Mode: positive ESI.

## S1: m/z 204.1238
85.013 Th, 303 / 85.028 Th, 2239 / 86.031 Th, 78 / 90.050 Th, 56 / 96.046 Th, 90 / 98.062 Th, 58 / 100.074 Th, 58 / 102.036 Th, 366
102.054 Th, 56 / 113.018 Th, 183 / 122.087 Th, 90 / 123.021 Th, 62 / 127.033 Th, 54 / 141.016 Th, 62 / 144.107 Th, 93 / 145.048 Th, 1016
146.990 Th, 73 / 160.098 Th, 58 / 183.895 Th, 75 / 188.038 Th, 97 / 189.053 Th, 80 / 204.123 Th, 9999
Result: Ion formula C9H18NO4+; adduct and structure open. (p = 0.99). Retention 0.3 min.

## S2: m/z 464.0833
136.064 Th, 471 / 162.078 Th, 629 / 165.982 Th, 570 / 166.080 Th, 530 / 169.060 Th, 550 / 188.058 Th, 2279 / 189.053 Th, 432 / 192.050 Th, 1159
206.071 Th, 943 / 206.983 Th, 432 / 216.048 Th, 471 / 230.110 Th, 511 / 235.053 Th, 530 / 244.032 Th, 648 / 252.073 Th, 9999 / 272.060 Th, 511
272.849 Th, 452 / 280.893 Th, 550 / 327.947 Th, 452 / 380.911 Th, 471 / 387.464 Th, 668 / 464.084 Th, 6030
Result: [M+H]+ of C14H18N5O11P: N(6)-(1,2-dicarboxyethyl)-AMP, O=C(O)CC(Nc1ncnc2c1ncn2C1OC(COP(=O)(O)O)C(O)C1O)C(=O)O. (p = 0.94). Retention 0.7 min.
Structure candidates for C14H18N5O11P [M+H]+, most likely first: N(6)-(1,2-dicarboxyethyl)-AMP, O=C(O)CC(Nc1ncnc2c1ncn2C1OC(COP(=O)(O)O)C(O)C1O)C(=O)O 0.94 | none of these 0.06

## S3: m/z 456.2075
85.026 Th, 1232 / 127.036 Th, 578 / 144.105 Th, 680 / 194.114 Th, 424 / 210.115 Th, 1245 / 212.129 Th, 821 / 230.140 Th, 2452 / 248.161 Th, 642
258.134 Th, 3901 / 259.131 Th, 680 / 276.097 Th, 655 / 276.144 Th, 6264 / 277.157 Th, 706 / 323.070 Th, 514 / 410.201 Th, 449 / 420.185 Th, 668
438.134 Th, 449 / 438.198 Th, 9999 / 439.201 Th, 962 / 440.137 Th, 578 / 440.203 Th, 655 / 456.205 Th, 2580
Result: Likely formula C18H33NO12 ([M+H]+, ion C18H34NO12+). (p = 0.92). Retention 0.4 min.
Structure candidates for C18H33NO12 [M+H]+, most likely first: CC(C)CC(NCC1(O)OCC(O)C(OC2OC(CO)C(O)C(O)C2O)C1O)C(=O)O 0.30 | CC(C)CC(NCC1(O)OC(CO)C(OC2OC(CO)C(O)C(O)C2O)C1O)C(=O)O 0.20 | none of these 0.50

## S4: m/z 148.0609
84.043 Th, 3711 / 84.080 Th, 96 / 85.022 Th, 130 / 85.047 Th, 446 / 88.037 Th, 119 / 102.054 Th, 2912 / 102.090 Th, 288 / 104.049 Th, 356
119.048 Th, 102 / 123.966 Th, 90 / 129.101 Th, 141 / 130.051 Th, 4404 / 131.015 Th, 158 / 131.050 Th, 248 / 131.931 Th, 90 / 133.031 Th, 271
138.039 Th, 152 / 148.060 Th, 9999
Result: [M+H]+ of C5H9NO4: glutamic acid, NC(CCC(=O)O)C(=O)O. (p = 0.91). Retention 0.3 min.
Structure candidates for C5H9NO4 [M+H]+, most likely first: glutamic acid, NC(CCC(=O)O)C(=O)O 0.91 | none of these 0.09

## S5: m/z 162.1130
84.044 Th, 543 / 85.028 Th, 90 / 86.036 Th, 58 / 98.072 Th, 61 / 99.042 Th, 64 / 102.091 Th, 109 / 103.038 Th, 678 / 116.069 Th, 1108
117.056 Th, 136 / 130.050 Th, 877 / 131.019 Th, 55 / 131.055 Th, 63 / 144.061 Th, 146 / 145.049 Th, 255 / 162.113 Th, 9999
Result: Ion formula C7H16NO3+; adduct and structure open. (p = 0.99). Retention 0.3 min.

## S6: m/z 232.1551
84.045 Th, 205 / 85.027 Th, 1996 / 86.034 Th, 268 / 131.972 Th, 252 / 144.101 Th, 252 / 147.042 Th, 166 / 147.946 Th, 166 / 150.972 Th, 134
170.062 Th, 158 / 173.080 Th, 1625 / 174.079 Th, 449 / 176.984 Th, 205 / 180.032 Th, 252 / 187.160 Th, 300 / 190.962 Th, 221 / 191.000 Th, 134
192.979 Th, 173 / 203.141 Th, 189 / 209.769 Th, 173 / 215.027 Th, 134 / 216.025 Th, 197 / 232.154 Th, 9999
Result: acylcarnitine; CAR 4:0; C11H21NO4; [M+H]+. Retention 1.1 min.

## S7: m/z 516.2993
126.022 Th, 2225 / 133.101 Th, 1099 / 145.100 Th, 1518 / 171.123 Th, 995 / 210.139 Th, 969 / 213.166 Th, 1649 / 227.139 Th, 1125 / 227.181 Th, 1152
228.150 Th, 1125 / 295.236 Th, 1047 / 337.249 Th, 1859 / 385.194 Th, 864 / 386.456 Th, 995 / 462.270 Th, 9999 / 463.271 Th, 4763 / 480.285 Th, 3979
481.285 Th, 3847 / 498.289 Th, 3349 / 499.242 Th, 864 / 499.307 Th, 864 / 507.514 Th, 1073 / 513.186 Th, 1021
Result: Ion formula C26H46NO7S+; adduct and structure open. (p = 1.00). Retention 5.7 min.

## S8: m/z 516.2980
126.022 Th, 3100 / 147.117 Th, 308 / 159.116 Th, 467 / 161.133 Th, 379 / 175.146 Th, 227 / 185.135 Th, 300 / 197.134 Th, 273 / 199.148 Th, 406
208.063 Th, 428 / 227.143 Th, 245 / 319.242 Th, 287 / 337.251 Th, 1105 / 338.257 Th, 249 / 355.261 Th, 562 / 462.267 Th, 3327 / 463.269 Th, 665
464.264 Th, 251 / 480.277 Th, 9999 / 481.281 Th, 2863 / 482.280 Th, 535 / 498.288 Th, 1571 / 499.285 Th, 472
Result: Formula C26H45NO7S, ion [M+H]+. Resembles taurohyocholic acid (CC(CCC(=O)NCCS(=O)(=O)O)C1CCC2C3C(O)C(O)C4CC(O)CCC4(C)C3CCC12C) but not peak for peak; possibly an isomer. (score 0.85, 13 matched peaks). Retention 5.1 min.

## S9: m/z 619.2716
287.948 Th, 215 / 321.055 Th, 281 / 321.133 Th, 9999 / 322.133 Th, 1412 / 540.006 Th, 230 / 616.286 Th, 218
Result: Ion formula C30H44NaO12+; adduct and structure open. (p = 0.91). Retention 4.3 min.

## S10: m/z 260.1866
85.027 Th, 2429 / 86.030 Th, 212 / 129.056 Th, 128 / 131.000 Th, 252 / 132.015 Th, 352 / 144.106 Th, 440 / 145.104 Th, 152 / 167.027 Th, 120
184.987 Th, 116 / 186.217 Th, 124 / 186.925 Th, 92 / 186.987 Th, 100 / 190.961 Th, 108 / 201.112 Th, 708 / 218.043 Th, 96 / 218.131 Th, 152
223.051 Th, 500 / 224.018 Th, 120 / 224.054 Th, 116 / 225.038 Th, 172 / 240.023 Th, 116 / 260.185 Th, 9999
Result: Ion formula C13H26NO4+; adduct and structure open. Likely class: Fatty Acyls. (p = 0.98). Retention 3.9 min.

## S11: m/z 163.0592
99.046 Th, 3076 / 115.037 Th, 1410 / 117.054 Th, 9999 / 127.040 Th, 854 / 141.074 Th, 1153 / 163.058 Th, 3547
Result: Ion formula C6H11O5+; adduct and structure open. (p = 1.00). Retention 6.7 min.

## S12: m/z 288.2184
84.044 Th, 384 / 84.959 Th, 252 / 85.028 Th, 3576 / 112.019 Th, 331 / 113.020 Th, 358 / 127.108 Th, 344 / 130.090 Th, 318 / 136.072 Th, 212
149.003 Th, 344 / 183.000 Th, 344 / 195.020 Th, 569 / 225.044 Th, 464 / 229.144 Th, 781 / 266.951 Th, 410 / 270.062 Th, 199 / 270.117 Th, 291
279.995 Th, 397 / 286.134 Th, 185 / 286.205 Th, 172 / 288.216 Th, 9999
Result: Ion formula C15H30NO4+; adduct and structure open. (p = 0.95). Retention 5.2 min.

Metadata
Sample origin: Mus musculus
Instrument: Bruker impact HD (Q-TOF)
This injection: time: embryonic day 17.5; material: fetal liver
Dataset: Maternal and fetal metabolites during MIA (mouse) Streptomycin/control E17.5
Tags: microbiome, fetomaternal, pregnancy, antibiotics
